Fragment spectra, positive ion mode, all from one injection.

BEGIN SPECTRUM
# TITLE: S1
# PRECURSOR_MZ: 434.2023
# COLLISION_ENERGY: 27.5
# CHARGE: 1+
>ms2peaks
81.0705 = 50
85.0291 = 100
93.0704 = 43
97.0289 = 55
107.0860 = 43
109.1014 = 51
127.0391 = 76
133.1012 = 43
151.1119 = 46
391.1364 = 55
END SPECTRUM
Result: C19H32NO10+; most likely C19H28O10 as [M+NH4]+. No structure assigned. (p = 0.97).
Assigned peaks: 151.1119: C10H15O+ | 133.1012: C10H13+ | 127.0391: C6H7O3+ | 109.1014: C8H13+ | 107.0860: C8H11+ | 97.0289: C5H5O2+ | 93.0704: C7H9+ | 85.0291: C4H5O2+ | 81.0705: C6H9+

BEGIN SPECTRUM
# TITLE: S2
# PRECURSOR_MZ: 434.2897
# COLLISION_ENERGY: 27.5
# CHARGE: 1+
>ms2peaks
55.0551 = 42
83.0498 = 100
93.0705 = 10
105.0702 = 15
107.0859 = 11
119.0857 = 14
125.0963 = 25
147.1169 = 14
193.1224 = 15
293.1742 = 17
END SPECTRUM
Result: C25H40NO5+; most likely C25H36O5 as [M+NH4]+. No structure assigned. (p = 0.98).
Assigned peaks: 193.1224: C12H17O2+ | 147.1169: C11H15+ | 125.0963: C8H13O+ | 119.0857: C9H11+ | 107.0859: C8H11+ | 105.0702: C8H9+ | 93.0705: C7H9+ | 83.0498: C5H7O+ | 55.0551: C4H7+

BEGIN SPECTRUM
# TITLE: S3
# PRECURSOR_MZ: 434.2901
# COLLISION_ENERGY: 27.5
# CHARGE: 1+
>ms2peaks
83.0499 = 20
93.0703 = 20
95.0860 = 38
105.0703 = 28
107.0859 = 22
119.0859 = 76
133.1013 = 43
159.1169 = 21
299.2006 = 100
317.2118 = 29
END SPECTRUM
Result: C25H40NO5+; most likely C25H36O5 as [M+NH4]+. No structure assigned. Likely class: Prenol lipids. (p = 0.97).
Assigned peaks: 317.2118: C20H29O3+ (loss of C5H11NO2) | 299.2006: C20H27O2+ (loss of C5H13NO3) | 159.1169: C12H15+ | 133.1013: C10H13+ | 119.0859: C9H11+ | 107.0859: C8H11+ | 105.0703: C8H9+ | 95.0860: C7H11+ | 93.0703: C7H9+ | 83.0499: C5H7O+

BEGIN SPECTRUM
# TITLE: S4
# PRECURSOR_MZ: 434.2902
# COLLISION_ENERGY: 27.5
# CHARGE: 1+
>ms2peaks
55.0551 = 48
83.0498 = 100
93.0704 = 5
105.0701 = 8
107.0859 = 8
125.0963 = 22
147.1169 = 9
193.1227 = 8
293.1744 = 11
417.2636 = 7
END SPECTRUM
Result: C25H40NO5+; most likely C25H36O5 as [M+NH4]+. No structure assigned. (p = 0.98).
Assigned peaks: 417.2636: C25H37O5+ (loss of NH3) | 293.1744: C17H25O4+ (loss of C8H15NO) | 193.1227: C12H17O2+ | 147.1169: C11H15+ | 125.0963: C8H13O+ | 107.0859: C8H11+ | 105.0701: C8H9+ | 93.0704: C7H9+ | 83.0498: C5H7O+ | 55.0551: C4H7+

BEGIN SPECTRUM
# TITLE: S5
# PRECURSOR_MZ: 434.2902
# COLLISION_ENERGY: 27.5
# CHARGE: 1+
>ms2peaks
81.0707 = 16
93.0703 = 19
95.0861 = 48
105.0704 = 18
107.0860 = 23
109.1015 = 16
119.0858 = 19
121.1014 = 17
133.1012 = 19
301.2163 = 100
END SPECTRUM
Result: C25H40NO5+; most likely C25H36O5 as [M+NH4]+. No structure assigned. Likely class: Prenol lipids. (p = 0.97).
Assigned peaks: 301.2163: C20H29O2+ (loss of C5H11NO3) | 133.1012: C10H13+ | 121.1014: C9H13+ | 119.0858: C9H11+ | 109.1015: C8H13+ | 107.0860: C8H11+ | 105.0704: C8H9+ | 95.0861: C7H11+ | 93.0703: C7H9+ | 81.0707: C6H9+

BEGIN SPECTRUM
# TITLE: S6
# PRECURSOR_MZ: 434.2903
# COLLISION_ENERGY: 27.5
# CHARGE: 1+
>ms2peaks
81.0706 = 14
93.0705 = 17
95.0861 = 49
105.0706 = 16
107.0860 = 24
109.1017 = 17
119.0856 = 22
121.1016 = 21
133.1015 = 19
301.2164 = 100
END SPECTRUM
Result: C25H40NO5+; most likely C25H36O5 as [M+NH4]+. No structure assigned. Likely class: Prenol lipids. (p = 0.98).
Assigned peaks: 301.2164: C20H29O2+ (loss of C5H11NO3) | 133.1015: C10H13+ | 121.1016: C9H13+ | 119.0856: C9H11+ | 109.1017: C8H13+ | 107.0860: C8H11+ | 105.0706: C8H9+ | 95.0861: C7H11+ | 93.0705: C7H9+ | 81.0706: C6H9+

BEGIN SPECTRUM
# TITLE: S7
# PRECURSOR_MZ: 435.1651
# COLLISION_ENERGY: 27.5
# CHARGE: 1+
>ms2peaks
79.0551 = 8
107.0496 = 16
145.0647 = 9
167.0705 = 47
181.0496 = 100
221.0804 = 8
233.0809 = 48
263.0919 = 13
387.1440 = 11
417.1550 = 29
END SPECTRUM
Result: C22H27O9+; most likely C22H26O9 as [M+H]+. No structure assigned. Likely class: Furanoid lignans. (p = 0.99).
Chance of each structure for C22H26O9 [M+H]+: Ciwujiatone, COc1cc(C(=O)C2COC(c3cc(OC)c(O)c(OC)c3)C2CO)cc(OC)c1O, p=0.45 | something else, p=0.55
Assigned peaks: 417.1550: C22H25O8+ (loss of H2O) | 387.1440: C21H23O7+ (loss of CH4O2) | 263.0919: C14H15O5+ (loss of C8H12O4) | 233.0809: C13H13O4+ | 221.0804: C12H13O4+ | 181.0496: C9H9O4+ | 167.0705: C9H11O3+ | 145.0647: C10H9O+ | 107.0496: C7H7O+ | 79.0551: C6H7+

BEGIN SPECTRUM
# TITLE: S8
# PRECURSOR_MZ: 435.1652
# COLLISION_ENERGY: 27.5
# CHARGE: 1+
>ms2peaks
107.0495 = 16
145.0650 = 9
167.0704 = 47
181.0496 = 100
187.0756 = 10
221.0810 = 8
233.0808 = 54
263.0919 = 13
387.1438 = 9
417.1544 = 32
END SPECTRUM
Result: C22H27O9+; most likely C22H26O9 as [M+H]+. No structure assigned. Likely class: Furanoid lignans. (p = 0.99).
Chance of each structure for C22H26O9 [M+H]+: Ciwujiatone, COc1cc(C(=O)C2COC(c3cc(OC)c(O)c(OC)c3)C2CO)cc(OC)c1O, p=0.45 | something else, p=0.55
Assigned peaks: 417.1544: C22H25O8+ (loss of H2O) | 387.1438: C21H23O7+ (loss of CH4O2) | 263.0919: C14H15O5+ (loss of C8H12O4) | 233.0808: C13H13O4+ | 221.0810: C12H13O4+ | 187.0756: C12H11O2+ | 181.0496: C9H9O4+ | 167.0704: C9H11O3+ | 145.0650: C10H9O+ | 107.0495: C7H7O+

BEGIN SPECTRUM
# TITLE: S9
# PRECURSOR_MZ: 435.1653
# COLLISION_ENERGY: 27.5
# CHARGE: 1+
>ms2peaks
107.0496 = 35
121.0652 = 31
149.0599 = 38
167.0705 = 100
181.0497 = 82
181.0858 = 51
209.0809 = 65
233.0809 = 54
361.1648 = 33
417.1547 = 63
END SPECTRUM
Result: Formula C22H26O9 ([M+H]+), rings plus double bonds: 10. No structure assigned.
Assigned peaks: 417.1547: C22H25O8+ (loss of H2O) | 361.1648: C20H25O6+ (loss of C2H2O3) | 233.0809: C13H13O4+ | 209.0809: C11H13O4+ | 181.0858: C10H13O3+ | 181.0497: C9H9O4+ | 167.0705: C9H11O3+ | 149.0599: C9H9O2+ | 121.0652: C8H9O+ | 107.0496: C7H7O+

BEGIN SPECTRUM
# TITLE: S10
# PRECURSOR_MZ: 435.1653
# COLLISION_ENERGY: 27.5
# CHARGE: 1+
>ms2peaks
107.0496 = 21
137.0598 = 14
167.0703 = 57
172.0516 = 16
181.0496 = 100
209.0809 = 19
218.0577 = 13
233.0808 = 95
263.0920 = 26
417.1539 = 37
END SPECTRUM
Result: C22H27O9+; most likely C22H26O9 as [M+H]+. No structure assigned. Likely class: Furanoid lignans. (p = 0.96).
Chance of each structure for C22H26O9 [M+H]+: Ciwujiatone, COc1cc(C(=O)C2COC(c3cc(OC)c(O)c(OC)c3)C2CO)cc(OC)c1O, p=0.45 | something else, p=0.55
Assigned peaks: 417.1539: C22H25O8+ (loss of H2O) | 263.0920: C14H15O5+ (loss of C8H12O4) | 233.0808: C13H13O4+ | 218.0577: C12H10O4+• | 209.0809: C11H13O4+ | 181.0496: C9H9O4+ | 172.0516: C11H8O2+• | 167.0703: C9H11O3+ | 137.0598: C8H9O2+ | 107.0496: C7H7O+

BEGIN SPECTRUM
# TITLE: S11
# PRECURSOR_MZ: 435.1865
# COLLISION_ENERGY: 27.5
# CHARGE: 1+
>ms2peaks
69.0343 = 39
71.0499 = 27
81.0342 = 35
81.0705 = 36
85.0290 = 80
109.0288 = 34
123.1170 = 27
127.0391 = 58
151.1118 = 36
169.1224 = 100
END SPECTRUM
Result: C19H31O11+; most likely C19H30O11 as [M+H]+. No structure assigned. (p = 0.84).
Assigned peaks: 169.1224: C10H17O2+ | 151.1118: C10H15O+ | 127.0391: C6H7O3+ | 123.1170: C9H15+ | 109.0288: C6H5O2+ | 85.0290: C4H5O2+ | 81.0705: C6H9+ | 81.0342: C5H5O+ | 71.0499: C4H7O+ | 69.0343: C4H5O+

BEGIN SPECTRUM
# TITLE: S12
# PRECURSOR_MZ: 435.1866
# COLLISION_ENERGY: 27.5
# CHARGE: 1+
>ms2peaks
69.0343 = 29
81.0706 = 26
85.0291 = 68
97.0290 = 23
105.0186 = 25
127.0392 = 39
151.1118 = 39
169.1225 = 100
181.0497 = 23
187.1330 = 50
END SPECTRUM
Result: Best formula C19H30O11 as [M+H]+; not identified further.
Assigned peaks: 187.1330: C10H19O3+ | 181.0497: C9H9O4+ | 169.1225: C10H17O2+ | 151.1118: C10H15O+ | 127.0392: C6H7O3+ | 105.0186: C3H5O4+ | 97.0290: C5H5O2+ | 85.0291: C4H5O2+ | 81.0706: C6H9+ | 69.0343: C4H5O+

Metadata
Organism listed for the study: Solidago canadensis
MS platform: Q Exactive
Title: Reference metabolome of Solidago canadensis, several tissues, redundant spectra removed
